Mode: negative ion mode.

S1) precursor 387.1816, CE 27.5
pk 387.182 100 [precursor]
pk 327.160 70 [C20H23O4- (loss of C2H4O2)]
pk 312.137 39 [C19H20O4-•]
pk 267.103 31 [C17H15O3-]
pk 268.110 21 [C17H16O3-•]
pk 345.171 12 [C20H25O5- (loss of C2H2O)]
pk 328.163 8
pk 311.129 6 [C19H19O4- (loss of C3H8O2)]
pk 283.134 6 [C18H19O3-]
pk 59.014 5 [C2H3O2-]
pk 313.140 5
pk 268.062 5
pk 294.125 3
pk 240.116 2
pk 267.030 2
pk 268.036 2
pk 136.004 2
pk 239.035 2
pk 309.148 2
pk 269.113 1
pk 293.118 1
pk 299.166 1
Best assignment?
Ion formula C22H27O6-; adduct and structure open. Estimated probability 1.00.

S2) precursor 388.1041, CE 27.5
pk 344.114 100 [C18H18NO6- (loss of CO2)]
pk 314.104 83 [C17H16NO5- (loss of C2H2O3)]
pk 164.072 83 [C9H10NO2-]
pk 388.104 82 [precursor]
pk 81.035 74 [C5H5O-]
pk 215.072 59 [C13H11O3-]
pk 270.114 57 [C16H16NO3-]
pk 326.103 57 [C18H16NO5- (loss of CH2O3)]
pk 72.993 50 [C2HO3-]
pk 59.014 44 [C2H3O2-]
pk 133.066 39 [C9H9O-]
pk 194.082 35 [C10H12NO3-]
pk 122.062 34 [C7H8NO-]
pk 176.072 32 [C10H10NO2-]
pk 82.030 26 [C4H4NO-]
pk 135.046 25 [C8H7O2-]
pk 282.114 24 [C17H16NO3-]
pk 239.108 22 [C16H15O2-]
pk 121.066 20 [C8H9O-]
pk 107.051 20 [C7H7O-]
pk 185.098 18 [C13H13O-]
pk 79.056 18 [C6H7-]
What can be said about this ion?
Ion C19H18NO8-, likely [M-H]- of C19H19NO8; structure open. Estimated probability 0.99.

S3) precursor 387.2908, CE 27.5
pk 287.238 100 [C20H31O-]
pk 81.035 89 [C5H5O-]
pk 99.045 52 [C5H7O2-]
pk 83.050 22 [C5H7O-]
pk 71.050 20 [C4H7O-]
pk 84.022 17
pk 339.269 17 [C24H35O- (loss of CH4O2)]
pk 69.084 16
pk 288.242 13
pk 96.960 13
pk 301.075 12
pk 387.291 11 [precursor]
pk 219.176 9 [C15H23O-]
pk 57.034 9 [C3H5O-]
pk 351.268 9
pk 69.035 7 [C4H5O-]
pk 79.958 7
pk 311.168 6
pk 269.227 4
pk 133.066 4 [C9H9O-]
pk 55.019 4 [C3H3O-]
pk 369.279 4 [C25H37O2- (loss of H2O)]
Identity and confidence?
Ion formula C25H39O3-; adduct and structure open. Estimated probability 0.98.

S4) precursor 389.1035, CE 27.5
pk 345.113 100 [C22H17O4- (loss of CO2)]
pk 227.072 99 [C14H11O3-]
pk 185.061 64 [C12H9O2-]
pk 327.103 50 [C22H15O3- (loss of CH2O3)]
pk 239.072 46 [C15H11O3-]
pk 289.123 34 [C20H17O2- (loss of C3O4)]
pk 141.071 24 [C11H9-]
pk 123.009 20
pk 250.063 20 [C16H10O3-•]
pk 273.128 19 [C20H17O-]
pk 197.061 19 [C13H9O2-]
pk 183.082 16 [C13H11O-]
pk 157.066 16 [C11H9O-]
pk 299.108 16 [C21H15O2- (loss of C2H2O4)]
pk 195.046 16 [C13H7O2-]
pk 346.116 14
pk 301.124 12 [C21H17O2- (loss of C2O4)]
pk 169.066 11 [C12H9O-]
pk 223.040 11
pk 179.050 11 [C13H7O-]
pk 269.045 11 [C15H9O5-]
pk 95.014 11 [C5H3O2-]
Identity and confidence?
Ion formula C23H17O6-; adduct and structure open. Estimated probability 0.90.

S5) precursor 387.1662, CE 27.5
pk 59.014 100 [C2H3O2-]
pk 387.166 97 [precursor]
pk 137.025 42 [C7H5O3-]
pk 163.113 41 [C11H15O-]
pk 254.078 27
pk 71.014 26 [C3H3O2-]
pk 251.093 25 [C13H15O5-]
pk 369.098 24
pk 93.035 23 [C6H5O-]
pk 89.025 18 [C3H5O3-]
pk 101.024 16 [C4H5O3-]
pk 153.020 14 [C7H5O4-]
pk 113.025 11 [C5H5O3-]
pk 167.083 10
pk 175.040 9 [C10H7O3-]
pk 210.089 9
pk 85.029 9 [C4H5O2-]
pk 209.082 9 [C11H13O4-]
pk 128.036 9
pk 74.025 8
pk 123.045 8 [C7H7O2-]
pk 177.020 8 [C9H5O4-]
Which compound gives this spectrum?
Ion C18H27O9-, likely [M-H]- of C18H28O9; structure open. Estimated probability 0.95.
Possible structures for C18H28O9 [M-H]- (probability): 12:4+3O fatty acyl hexoside, O=C(O)CC1CCC(=O)C1CC=CCCOC1OC(CO)C(O)C(O)C1O 0.08; beta-Glucopyranosyl-11-hydroxyjasmonic acid, CC(C=CCC1C(=O)CCC1CC(=O)O)OC1OC(CO)C(O)C(O)C1O 0.05; CC=CC(CC1C(=O)CCC1CC(=O)O)OC1OC(CO)C(O)C(O)C1O 0.05; none of these 0.82

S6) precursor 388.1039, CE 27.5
pk 344.114 100 [C18H18NO6- (loss of CO2)]
pk 388.104 73 [precursor]
pk 326.104 69 [C18H16NO5- (loss of CH2O3)]
pk 59.014 63 [C2H3O2-]
pk 215.071 49 [C13H11O3-]
pk 314.103 49 [C17H16NO5- (loss of C2H2O3)]
pk 164.072 44 [C9H10NO2-]
pk 72.993 40 [C2HO3-]
pk 270.114 36 [C16H16NO3-]
pk 81.035 32 [C5H5O-]
pk 265.087 22 [C17H13O3-]
pk 82.030 20 [C4H4NO-]
pk 282.113 18 [C17H16NO3-]
pk 122.062 18 [C7H8NO-]
pk 237.092 17 [C16H13O2-]
pk 133.066 15 [C9H9O-]
pk 345.118 15
pk 176.072 14 [C10H10NO2-]
pk 308.093 14 [C18H14NO4- (loss of CH4O4)]
pk 135.045 14 [C8H7O2-]
pk 121.066 12 [C8H9O-]
pk 239.109 12 [C16H15O2-]
Which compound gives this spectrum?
Ion C19H18NO8-, likely [M-H]- of C19H19NO8; structure open. Estimated probability 0.99.

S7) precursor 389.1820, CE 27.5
pk 389.182 100 [precursor]
pk 135.045 95 [C8H7O2-]
pk 59.014 79 [C2H3O2-]
pk 347.171 45 [C16H27O8- (loss of C2H2O)]
pk 73.030 41 [C3H5O2-]
pk 71.014 32 [C3H3O2-]
pk 101.025 27 [C4H5O3-]
pk 329.161 21 [C16H25O7- (loss of C2H4O2)]
pk 371.113 19
pk 167.108 18 [C10H15O2-]
pk 89.025 15 [C3H5O3-]
pk 185.118 11 [C10H17O3-]
pk 85.030 10 [C4H5O2-]
pk 113.025 10 [C5H5O3-]
pk 83.014 9 [C4H3O2-]
pk 257.046 7
pk 119.050 6 [C8H7O-]
pk 130.088 6
pk 136.049 5
pk 136.988 5
pk 214.027 5
pk 348.175 4
Which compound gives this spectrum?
Ion formula C18H29O9-; adduct and structure open. Estimated probability 1.00.

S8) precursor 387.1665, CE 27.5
pk 59.014 100 [C2H3O2-]
pk 387.167 69 [precursor]
pk 89.025 37 [C3H5O3-]
pk 71.014 35 [C3H3O2-]
pk 101.025 21 [C4H5O3-]
pk 113.025 15 [C5H5O3-]
pk 119.035 15 [C4H7O4-]
pk 207.103 9 [C12H15O3-]
pk 85.030 8 [C4H5O2-]
pk 163.113 4 [C11H15O-]
pk 161.046 4
pk 237.088 4
pk 81.035 4
pk 95.014 3
pk 73.030 3
pk 193.099 3
pk 83.014 3
pk 179.056 2
pk 299.140 2
pk 145.066 2
pk 153.067 2
pk 143.035 2
Which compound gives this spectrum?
Ion C18H27O9-, likely [M-H]- of C18H28O9; structure open. Likely class: Fatty Acyls. Estimated probability 0.98.
Possible structures for C18H28O9 [M-H]- (probability): 12:4+3O fatty acyl hexoside, O=C(O)CC1CCC(=O)C1CC=CCCOC1OC(CO)C(O)C(O)C1O 0.30; CC=CC(CC1C(=O)CCC1CC(=O)O)OC1OC(CO)C(O)C(O)C1O 0.07; beta-Glucopyranosyl-11-hydroxyjasmonic acid, CC(C=CCC1C(=O)CCC1CC(=O)O)OC1OC(CO)C(O)C(O)C1O 0.05; O=C(O)CC1CCC(=O)C1CC=CCCOC1C(CO)OC(O)C(O)C1O 0.04; CCC=CCC1C(=O)CC(OC2OC(CO)C(O)C(O)C2O)C1CC(=O)O 0.04; none of these 0.50

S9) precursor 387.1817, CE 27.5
pk 387.181 100 [precursor]
pk 327.160 58 [C20H23O4- (loss of C2H4O2)]
pk 59.014 29 [C2H3O2-]
pk 359.186 17 [C21H27O5- (loss of CO)]
pk 299.166 12 [C19H23O3- (loss of C3H4O3)]
pk 283.134 7 [C18H19O3-]
pk 328.165 6
pk 343.154 4
pk 165.055 4 [C9H9O3-]
pk 150.033 3
pk 283.171 3 [C19H23O2-]
pk 149.024 3 [C8H5O3-]
pk 119.050 3 [C8H7O-]
pk 358.179 2
pk 139.077 2
pk 163.040 2
pk 281.155 2
pk 312.137 2
pk 360.190 2
pk 122.038 2
pk 205.051 2
pk 269.082 2
What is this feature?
Ion formula C22H27O6-; adduct and structure open. Estimated probability 1.00.

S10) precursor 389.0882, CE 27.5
pk 72.993 100 [C2HO3-]
pk 227.108 61 [C15H15O2-]
pk 187.077 17 [C12H11O2-]
pk 121.066 14 [C8H9O-]
pk 59.014 13 [C2H3O2-]
pk 239.072 9 [C15H11O3-]
pk 239.108 9 [C16H15O2-]
pk 271.096 9
pk 151.077 8 [C9H11O2-]
pk 81.035 8 [C5H5O-]
pk 345.093 8
pk 172.053 7
pk 216.075 7
pk 389.087 7 [precursor]
pk 57.035 6 [C3H5O-]
pk 185.098 6 [C13H13O-]
pk 215.072 6 [C13H11O3-]
pk 228.111 6
pk 135.045 5 [C8H7O2-]
pk 265.087 5 [C17H13O3-]
pk 212.085 5
pk 133.066 5 [C9H9O-]
What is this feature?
Tentative composition C19H17O9-. Estimated probability 0.84.
Possible structures for C19H18O9 [M-H]- (probability): O=C(OC1OC(C(=O)O)C(O)C(O)C1O)c1cccc(Oc2ccccc2)c1 0.14; O=C(O)C1OC(Oc2ccc3c(c2)COc2cc(O)ccc2-3)C(O)C(O)C1O 0.05; none of these 0.81

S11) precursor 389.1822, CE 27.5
pk 389.182 100 [precursor]
pk 75.009 44 [C2H3O3-]
pk 85.030 35 [C4H5O2-]
pk 71.014 30 [C3H3O2-]
pk 113.025 28 [C5H5O3-]
pk 213.150 24 [C12H21O3-]
pk 59.014 19 [C2H3O2-]
pk 87.009 12 [C3H3O3-]
pk 72.993 9 [C2HO3-]
pk 57.035 8 [C3H5O-]
pk 195.139 7 [C12H19O2-]
pk 175.025 6 [C6H7O6-]
pk 99.009 5 [C4H3O3-]
pk 89.024 4 [C3H5O3-]
pk 95.014 3 [C5H3O2-]
pk 371.172 3 [C18H27O8- (loss of H2O)]
pk 183.140 3 [C11H19O2-]
pk 157.014 3 [C6H5O5-]
pk 111.009 2 [C5H3O3-]
pk 135.046 2 [C8H7O2-]
pk 103.004 2 [C3H3O4-]
pk 115.004 2 [C4H3O4-]
What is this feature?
Ion C18H29O9-, likely [M-H]- of C18H30O9; structure open. Estimated probability 0.94.

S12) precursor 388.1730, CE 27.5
pk 388.173 100 [precursor]
pk 210.125 99 [C10H16N3O2-]
pk 228.135 84 [C10H18N3O3-]
pk 115.004 59 [C4H3O4-]
pk 168.114 58 [C8H14N3O-]
pk 88.040 45 [C3H6NO2-]
pk 71.014 38 [C3H3O2-]
pk 132.030 30 [C4H6NO4-]
pk 186.125 26 [C8H16N3O2-]
pk 300.157 25 [C13H22N3O5- (loss of C3H4O3)]
pk 229.119 25 [C10H17N2O4-]
pk 58.030 18 [C2H4NO-]
pk 273.145 17 [C12H21N2O5-]
pk 272.162 17 [C12H22N3O4-]
pk 129.104 15 [C6H13N2O-]
pk 344.146 12 [C14H22N3O7- (loss of C2H4O)]
pk 153.055 11 [C6H7N3O2-•]
pk 143.119 10 [C7H15N2O-]
pk 130.088 9 [C6H12NO2-]
pk 201.125 8 [C9H17N2O3-]
pk 115.051 8 [C4H7N2O2-]
pk 211.128 6
What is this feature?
Ion C16H26N3O8-, likely [M-H]- of C16H27N3O8; structure open. Estimated probability 0.99.

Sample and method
Study organism: Scutellaria barbata
Mass spectrometer: Q Exactive
Project: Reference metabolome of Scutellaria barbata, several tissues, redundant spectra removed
